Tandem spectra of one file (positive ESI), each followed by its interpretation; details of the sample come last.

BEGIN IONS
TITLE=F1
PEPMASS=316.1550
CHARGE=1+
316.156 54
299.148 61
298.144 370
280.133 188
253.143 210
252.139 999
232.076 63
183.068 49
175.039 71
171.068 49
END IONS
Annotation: C18H22NO4+; most likely C18H21NO4 as [M+H]+. No structure assigned. tR 221 s.
Annotated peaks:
  175.039 C10H7O3+
  232.076 C16H10NO+ (C2H12O3 lost)
  252.139 C17H18NO+ (CH2O2 + H2O lost)
  280.133 C18H18NO2+ (2 H2O lost)
  298.144 C18H20NO3+ (H2O lost)
  316.156 precursor

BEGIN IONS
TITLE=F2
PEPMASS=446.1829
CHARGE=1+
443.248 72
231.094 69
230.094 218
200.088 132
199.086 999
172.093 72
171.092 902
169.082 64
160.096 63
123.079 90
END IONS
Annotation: C24H24N5O4+; most likely C24H23N5O4 as [M+H]+. No structure assigned. tR 220 s.
Ranked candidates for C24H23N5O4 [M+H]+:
  Fumiquinazoline a, CC1NC2N(C1=O)c1ccccc1C2(O)CC1C(O)=NC(C)c2nc3ccccc3c(=O)n21 0.30
  something else 0.70
Annotated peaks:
  160.096 C7H14NO3+
  171.092 C11H11N2+
  199.086 C12H11N2O+
  230.094 C14H14O3+•

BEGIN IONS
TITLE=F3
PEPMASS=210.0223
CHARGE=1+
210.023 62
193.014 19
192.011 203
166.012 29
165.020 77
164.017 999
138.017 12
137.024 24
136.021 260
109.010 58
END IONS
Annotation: C9H8NO3S+; most likely C9H7NO3S as [M+H]+. No structure assigned. tR 144 s.
Ranked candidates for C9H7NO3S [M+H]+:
  2-(2-oxo-1,3-benzothiazol-3-yl)acetic acid, O=C(O)Cn1c(=O)sc2ccccc21 0.17
  2-(2-thiophen-2-yl-1,3-oxazol-4-yl)acetic acid, O=C(O)Cc1coc(-c2cccs2)n1 0.09
  something else 0.74
Annotated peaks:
  109.010 C6H5S+
  136.021 C7H6NS+ (C2H2O3 lost)
  164.017 C8H6NOS+ (CH2O2 lost)
  192.011 C9H6NO2S+ (H2O lost)
  210.023 precursor

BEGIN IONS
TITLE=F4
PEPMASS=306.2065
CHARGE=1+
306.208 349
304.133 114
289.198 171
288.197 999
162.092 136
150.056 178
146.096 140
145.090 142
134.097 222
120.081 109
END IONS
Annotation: C18H28NO3+; most likely C18H27NO3 as [M+H]+. No structure assigned. tR 188 s.
Annotated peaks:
  120.081 C8H10N+
  134.097 C9H12N+
  145.090 C10H11N+•
  146.096 C10H12N+
  150.056 C8H8NO2+
  162.092 C10H12NO+
  288.197 C18H26NO2+ (H2O lost)
  306.208 precursor

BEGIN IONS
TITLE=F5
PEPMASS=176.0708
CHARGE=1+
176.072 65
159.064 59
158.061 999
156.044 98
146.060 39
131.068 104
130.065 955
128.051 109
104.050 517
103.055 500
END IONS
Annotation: C10H10NO2+; most likely C10H9NO2 as [M+H]+. No structure assigned. Class: Quinolines and derivatives. tR 210 s.
Ranked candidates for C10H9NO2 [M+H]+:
  4-hydroxy-3-methyl-1H-quinolin-2-one, Cc1c(O)c2ccccc2[nH]c1=O 0.16
  something else 0.84
Annotated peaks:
  103.055 C8H7+ (C2H3NO2 lost)
  104.050 C7H6N+ (C3H4O2 lost)
  130.065 C9H8N+ (CH2O2 lost)
  158.061 C10H8NO+ (H2O lost)
  176.072 precursor

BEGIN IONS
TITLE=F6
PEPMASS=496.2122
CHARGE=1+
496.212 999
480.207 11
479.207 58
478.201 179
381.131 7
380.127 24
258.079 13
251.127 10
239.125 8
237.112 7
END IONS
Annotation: Formula C24H26FN7O4 ([M+H]+), rings plus double bonds: 15. No structure assigned. tR 217 s.
Annotated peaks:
  239.125 C9H15N6O2+
  478.201 C24H25FN7O3+ (H2O lost)
  496.212 precursor

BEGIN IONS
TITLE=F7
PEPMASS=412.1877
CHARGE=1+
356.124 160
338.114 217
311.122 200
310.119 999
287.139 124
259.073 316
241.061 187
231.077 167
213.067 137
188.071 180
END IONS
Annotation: C22H26N3O5+; most likely C22H25N3O5 as [M+H]+. No structure assigned. tR 204 s.
Ranked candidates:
  12,13-dihydroxyfumitremorgin C, COc1ccc2c3c([nH]c2c1)C(C=C(C)C)N1C(=O)C2CCCN2C(=O)C1(O)C3O as [M+H]+ 0.23
  12beta-hydroxyverruculogen TR-2, COc1ccc2c3c([nH]c2c1)C(CC(C)(C)O)N1C(=O)C2CCCN2C(=O)C1(O)C3O as [M+H-H2O]+ 0.04
  COc1ccc2c3c([nH]c2c1)C(CC(C)(C)O)N1C(=O)C2CCCN2C(=O)C1=C3O as [M+H]+ (in silico) 0.03
  something else 0.70
Annotated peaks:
  188.071 C11H10NO2+
  213.067 C12H9N2O2+
  231.077 C12H11N2O3+
  241.061 C13H9N2O3+
  259.073 C13H11N2O4+
  287.139 C16H19N2O3+
  310.119 C17H16N3O3+
  338.114 C18H16N3O4+ (C4H10O lost)
  356.124 C18H18N3O5+ (C4H8 lost)

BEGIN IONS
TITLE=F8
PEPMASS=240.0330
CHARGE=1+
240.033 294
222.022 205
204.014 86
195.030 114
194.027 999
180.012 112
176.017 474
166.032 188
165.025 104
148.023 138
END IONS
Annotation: C10H10NO4S+; most likely C10H9NO4S as [M+H]+. No structure assigned. tR 134 s.
Ranked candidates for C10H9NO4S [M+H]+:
  3-(1,3-benzothiazol-2-yl)-2,3-dihydroxypropanoic acid, O=C(O)C(O)C(O)c1nc2ccccc2s1 0.07
  2-hydroxy-2-(3-oxo-4H-1,4-benzothiazin-2-yl)acetic acid, O=C(O)C(O)C1Sc2ccccc2NC1=O 0.04
  something else 0.89
Annotated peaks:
  148.023 C8H6NS+ (C2H4O4 lost)
  165.025 C8H7NOS+•
  166.032 C8H8NOS+ (C2H2O3 lost)
  176.017 C9H6NOS+ (CH2O2 + H2O lost)
  180.012 C8H6NO2S+ (C2H4O2 lost)
  194.027 C9H8NO2S+ (CH2O2 lost)
  222.022 C10H8NO3S+ (H2O lost)
  240.033 precursor

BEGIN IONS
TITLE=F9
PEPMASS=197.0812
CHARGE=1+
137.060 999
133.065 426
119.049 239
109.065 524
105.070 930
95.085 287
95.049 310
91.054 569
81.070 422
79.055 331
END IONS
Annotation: C10H13O4+; most likely C10H12O4 as [M+H]+. No structure assigned. tR 157 s.
Ranked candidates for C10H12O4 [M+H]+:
  4-(2-methyl-6-oxopyran-3-yl)butanoic acid, Cc1oc(=O)ccc1CCCC(=O)O 0.07
  5-methyl-5-[(E)-(2-oxooxolan-3-ylidene)methyl]oxolan-2-one, CC1(C=C2CCOC2=O)CCC(=O)O1 0.04
  something else 0.89
Annotated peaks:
  79.055 C6H7+
  81.070 C6H9+
  91.054 C7H7+
  95.049 C6H7O+
  95.085 C7H11+
  105.070 C8H9+ (C2H4O4 lost)
  109.065 C7H9O+ (C3H4O3 lost)
  119.049 C8H7O+ (C2H6O3 lost)
  133.065 C9H9O+ (CH2O2 + H2O lost)
  137.060 C8H9O2+ (C2H4O2 lost)

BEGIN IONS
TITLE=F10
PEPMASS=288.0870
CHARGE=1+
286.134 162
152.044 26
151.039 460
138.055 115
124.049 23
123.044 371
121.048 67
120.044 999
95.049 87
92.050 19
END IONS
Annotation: C15H14NO5+; most likely C15H13NO5 as [M+H]+. No structure assigned. Class: Benzene and substituted derivatives. tR 210 s.
Annotated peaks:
  95.049 C6H7O+
  120.044 C7H6NO+
  138.055 C7H8NO2+
  151.039 C8H7O3+

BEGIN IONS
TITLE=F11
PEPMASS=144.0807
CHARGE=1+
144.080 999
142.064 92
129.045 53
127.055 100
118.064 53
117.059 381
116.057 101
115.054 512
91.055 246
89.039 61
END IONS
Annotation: The ion is C10H10N+. Class: Indoles and derivatives. May be an in-source fragment. tR 187 s.
Annotated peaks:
  89.039 C7H5+ (C3H5N lost)
  91.055 C7H7+ (C3H3N lost)
  115.054 C9H7+ (CH3N lost)
  127.055 C10H7+ (NH3 lost)
  144.080 precursor

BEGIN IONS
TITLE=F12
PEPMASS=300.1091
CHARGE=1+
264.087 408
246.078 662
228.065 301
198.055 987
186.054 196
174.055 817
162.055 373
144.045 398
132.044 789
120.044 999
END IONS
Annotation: C13H18NO7+; most likely C13H17NO7 as [M+H]+. No structure assigned. tR 131 s.
Ranked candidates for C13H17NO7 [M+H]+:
  2-[(3,4,5,6-tetrahydroxy-2-oxohexyl)amino]benzoic acid, O=C(O)c1ccccc1NCC(=O)C(O)C(O)C(O)CO 0.51
  O=C(O)c1ccccc1NC1OC(CO)C(O)C(O)C1O 0.04
  something else 0.45
Annotated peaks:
  120.044 C7H6NO+
  132.044 C8H6NO+
  144.045 C9H6NO+
  162.055 C9H8NO2+
  174.055 C10H8NO2+
  198.055 C12H8NO2+
  228.065 C13H10NO3+ (H8O4 lost)
  264.087 C13H14NO5+ (2 H2O lost)

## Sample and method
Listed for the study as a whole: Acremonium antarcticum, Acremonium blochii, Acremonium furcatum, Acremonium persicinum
MS platform: impact HD
Study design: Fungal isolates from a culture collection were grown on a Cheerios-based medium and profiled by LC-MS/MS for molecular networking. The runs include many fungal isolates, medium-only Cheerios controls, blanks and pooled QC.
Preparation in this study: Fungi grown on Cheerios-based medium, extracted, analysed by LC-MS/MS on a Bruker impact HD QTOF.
Method: LC-MS/MS, Bruker impact HD
Medium: Cheerios-based medium
Dataset: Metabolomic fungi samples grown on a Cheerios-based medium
Keywords: Metabolomic, fungi, Microbes, Cheerios
